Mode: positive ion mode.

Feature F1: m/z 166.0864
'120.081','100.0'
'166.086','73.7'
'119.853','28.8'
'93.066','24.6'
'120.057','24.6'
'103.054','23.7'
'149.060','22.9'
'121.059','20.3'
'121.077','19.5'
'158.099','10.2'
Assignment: The ion is C9H12NO2+. Estimated probability 1.00. It comes off at 0.8 min.
Possible structures (probability): Cinnamic acid, O=C(O)C=Cc1ccccc1 as [M+NH4]+, p=0.27; Phenylalanine, NC(Cc1ccccc1)C(=O)O as [M+H]+, p=0.09; none of these, p=0.64
Peaks: 103.054: C8H7+ (loss of CH5NO2); 120.081: C8H10N+ (loss of CH2O2); 149.060: C9H9O2+ (loss of NH3); 166.086: C9H12NO2+ precursor

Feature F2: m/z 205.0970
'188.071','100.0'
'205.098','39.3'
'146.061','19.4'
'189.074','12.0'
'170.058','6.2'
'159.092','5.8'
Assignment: Formula C11H12N2O2, ion [M+H]+. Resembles Tryptophan (OC(=O)C(N)Cc1c[nH]c2ccccc12) but not peak for peak; possibly an isomer. Alternative with the same formula: O=C(O)CNCc1c[nH]c2ccccc12. (Organoheterocyclic compounds > Indoles and derivatives). It comes off at 1.0 min.
Peaks: 146.061: C9H8NO+ (loss of C2H5NO); 159.092: C10H11N2+ (loss of CH2O2); 188.071: C11H10NO2+ (loss of NH3); 205.098: C11H13N2O2+ precursor

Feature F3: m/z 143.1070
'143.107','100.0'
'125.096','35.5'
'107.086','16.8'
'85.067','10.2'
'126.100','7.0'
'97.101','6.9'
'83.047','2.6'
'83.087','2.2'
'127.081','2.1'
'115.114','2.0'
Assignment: Ion C8H15O2+, likely [M+H]+ of C8H14O2; structure open. Class: Lactones. Estimated probability 0.93. It comes off at 1.4 min.
Possible structures for C8H14O2 [M+H]+ (probability): CCCC1CCCC(=O)O1, p=0.23; gamma-Octanolactone, CCCCC1CCC(=O)O1, p=0.12; none of these, p=0.65
Peaks: 83.047: C5H7O+ (loss of C3H8O); 83.087: C6H11+ (loss of C2H4O2); 85.067: C5H9O+ (loss of C3H6O); 97.101: C7H13+ (loss of CH2O2); 107.086: C8H11+ (loss of 2 H2O); 115.114: C7H15O+ (loss of CO); 125.096: C8H13O+ (loss of H2O); 143.107: C8H15O2+ precursor

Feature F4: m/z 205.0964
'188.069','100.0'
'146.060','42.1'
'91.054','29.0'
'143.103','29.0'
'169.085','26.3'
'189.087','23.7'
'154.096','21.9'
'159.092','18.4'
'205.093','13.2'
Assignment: Ion C11H13N2O2+, likely [M+H]+ of C11H12N2O2; structure open. Estimated probability 0.92. It comes off at 1.6 min.
Possible structures for C11H12N2O2 [M+H]+ (probability): 2-(1H-indol-3-ylmethylamino)acetic acid, O=C(O)CNCc1c[nH]c2ccccc12, p=0.23; Tryptophan, NC(Cc1c[nH]c2ccccc12)C(=O)O, p=0.08; none of these, p=0.69
Peaks: 91.054: C7H7+; 146.060: C9H8NO+ (loss of C2H5NO); 159.092: C10H11N2+ (loss of CH2O2); 188.069: C11H10NO2+ (loss of NH3)

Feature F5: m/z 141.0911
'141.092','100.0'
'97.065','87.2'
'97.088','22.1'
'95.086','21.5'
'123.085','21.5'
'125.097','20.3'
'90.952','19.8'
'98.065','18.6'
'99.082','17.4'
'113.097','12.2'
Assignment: The ion is C8H13O2+. Estimated probability 0.99. It comes off at 1.7 min.
Peaks: 95.086: C7H11+ (loss of CH2O2); 97.065: C6H9O+ (loss of C2H4O); 99.082: C6H11O+ (loss of C2H2O); 113.097: C7H13O+ (loss of CO); 141.092: C8H13O2+ precursor

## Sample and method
Source: Homo sapiens
MS platform: maXis
Method: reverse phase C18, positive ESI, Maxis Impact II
Time: Week 11
Material: skin swab, lower back
Clinical group: healthy
Dataset: Lululemon clothes study
Keywords: clothes, beauty
